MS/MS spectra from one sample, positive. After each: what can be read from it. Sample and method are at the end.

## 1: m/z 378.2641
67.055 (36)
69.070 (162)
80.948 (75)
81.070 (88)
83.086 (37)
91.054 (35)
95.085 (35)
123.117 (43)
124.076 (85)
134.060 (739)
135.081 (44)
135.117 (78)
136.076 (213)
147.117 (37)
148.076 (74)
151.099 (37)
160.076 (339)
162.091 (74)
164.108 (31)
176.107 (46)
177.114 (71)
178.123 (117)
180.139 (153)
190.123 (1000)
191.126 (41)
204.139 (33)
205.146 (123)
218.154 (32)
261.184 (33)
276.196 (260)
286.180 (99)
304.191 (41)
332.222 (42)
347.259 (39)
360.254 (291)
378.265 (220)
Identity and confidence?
Ion formula C22H36NO4+; adduct and structure open. Confidence 0.99. RT 4.9 min.
Peaks:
  m/z 69.070 C5H9+
  m/z 81.070 C6H9+
  m/z 123.117 C9H15+
  m/z 124.076 C7H10NO+
  m/z 134.060 C8H8NO+
  m/z 135.081 C9H11O+
  m/z 135.117 C10H15+
  m/z 136.076 C8H10NO+
  m/z 148.076 C9H10NO+
  m/z 160.076 C10H10NO+
  m/z 162.091 C10H12NO+
  m/z 176.107 C11H14NO+
  m/z 178.123 C11H16NO+
  m/z 180.139 C11H18NO+ loss of C11H18O3
  m/z 190.123 C12H16NO+ loss of C10H20O3
  m/z 205.146 C13H19NO+•
  m/z 276.196 C17H26NO2+ loss of C5H10O2
  m/z 304.191 C18H26NO3+ loss of C4H10O
  m/z 332.222 C20H30NO3+ loss of C2H6O
  m/z 360.254 C22H34NO3+ loss of H2O
  m/z 378.265 C22H36NO4+ precursor

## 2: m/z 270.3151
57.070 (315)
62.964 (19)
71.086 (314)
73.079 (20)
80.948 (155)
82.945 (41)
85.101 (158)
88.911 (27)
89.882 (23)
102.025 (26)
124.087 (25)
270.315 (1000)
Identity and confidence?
Ion formula C18H40N+; adduct and structure open. Confidence 1.00. RT 5.0 min.
Peaks:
  m/z 57.070 C4H9+
  m/z 71.086 C5H11+ loss of C13H29N
  m/z 85.101 C6H13+ loss of C12H27N
  m/z 270.315 C18H40N+ precursor

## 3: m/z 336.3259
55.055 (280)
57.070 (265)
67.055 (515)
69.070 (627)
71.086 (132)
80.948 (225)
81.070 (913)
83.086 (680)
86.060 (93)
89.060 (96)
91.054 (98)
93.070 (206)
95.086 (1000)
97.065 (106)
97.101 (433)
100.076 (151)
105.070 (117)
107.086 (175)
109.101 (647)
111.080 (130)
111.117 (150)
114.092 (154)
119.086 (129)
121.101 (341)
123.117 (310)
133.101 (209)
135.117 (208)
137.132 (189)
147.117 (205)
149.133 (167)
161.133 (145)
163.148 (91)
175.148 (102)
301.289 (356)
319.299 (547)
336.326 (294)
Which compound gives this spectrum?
C22H42NO+; most likely C22H41NO as [M+H]+. No structure assigned. Confidence 0.93. RT 5.0 min.
Peaks:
  m/z 55.055 C4H7+
  m/z 57.070 C4H9+
  m/z 67.055 C5H7+
  m/z 69.070 C5H9+
  m/z 71.086 C5H11+
  m/z 81.070 C6H9+
  m/z 83.086 C6H11+
  m/z 86.060 C4H8NO+
  m/z 91.054 C7H7+
  m/z 93.070 C7H9+
  m/z 95.086 C7H11+
  m/z 97.065 C6H9O+
  m/z 97.101 C7H13+
  m/z 100.076 C5H10NO+
  m/z 105.070 C8H9+
  m/z 107.086 C8H11+
  m/z 109.101 C8H13+
  m/z 111.080 C7H11O+
  m/z 111.117 C8H15+
  m/z 114.092 C6H12NO+
  m/z 119.086 C9H11+
  m/z 121.101 C9H13+
  m/z 123.117 C9H15+
  m/z 133.101 C10H13+
  m/z 135.117 C10H15+
  m/z 137.132 C10H17+ loss of C12H25NO
  m/z 147.117 C11H15+ loss of C11H27NO
  m/z 149.133 C11H17+ loss of C11H25NO
  m/z 161.133 C12H17+ loss of C10H25NO
  m/z 163.148 C12H19+ loss of C10H23NO
  m/z 175.148 C13H19+ loss of C9H23NO
  m/z 301.289 C22H37+ loss of H2O + NH3
  m/z 319.299 C22H39O+ loss of NH3
  m/z 336.326 C22H42NO+ precursor

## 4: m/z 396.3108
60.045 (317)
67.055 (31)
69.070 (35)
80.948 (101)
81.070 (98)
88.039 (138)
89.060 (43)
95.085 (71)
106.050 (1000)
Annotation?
Ion formula C23H42NO4+; adduct and structure open. Confidence 1.00. RT 5.0 min.
Peaks:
  m/z 60.045 C2H6NO+
  m/z 81.070 C6H9+
  m/z 88.039 C3H6NO2+
  m/z 95.085 C7H11+
  m/z 106.050 C3H8NO3+

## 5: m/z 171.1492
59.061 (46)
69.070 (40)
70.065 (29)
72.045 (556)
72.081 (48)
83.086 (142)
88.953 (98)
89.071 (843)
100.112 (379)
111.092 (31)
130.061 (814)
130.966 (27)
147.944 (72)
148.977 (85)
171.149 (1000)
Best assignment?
C9H19N2O+; most likely C9H18N2O as [M+H]+. No structure assigned. Confidence 0.92. RT 5.1 min.
Peaks:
  m/z 59.061 C2H7N2+ loss of C7H12O
  m/z 69.070 C5H9+ loss of C4H10N2O
  m/z 72.045 C3H6NO+ loss of C6H13N
  m/z 72.081 C4H10N+ loss of C5H9NO
  m/z 83.086 C6H11+ loss of C3H8N2O
  m/z 89.071 C3H9N2O+ loss of C6H10
  m/z 100.112 C6H14N+ loss of C3H5NO
  m/z 171.149 C9H19N2O+ precursor

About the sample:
Source given for the study: environmental samples
Acquired on: Q Exactive
Preparation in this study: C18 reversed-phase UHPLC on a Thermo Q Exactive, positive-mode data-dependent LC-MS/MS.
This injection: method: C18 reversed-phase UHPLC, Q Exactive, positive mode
Data set: EMP 500 Metabolomics
Keywords: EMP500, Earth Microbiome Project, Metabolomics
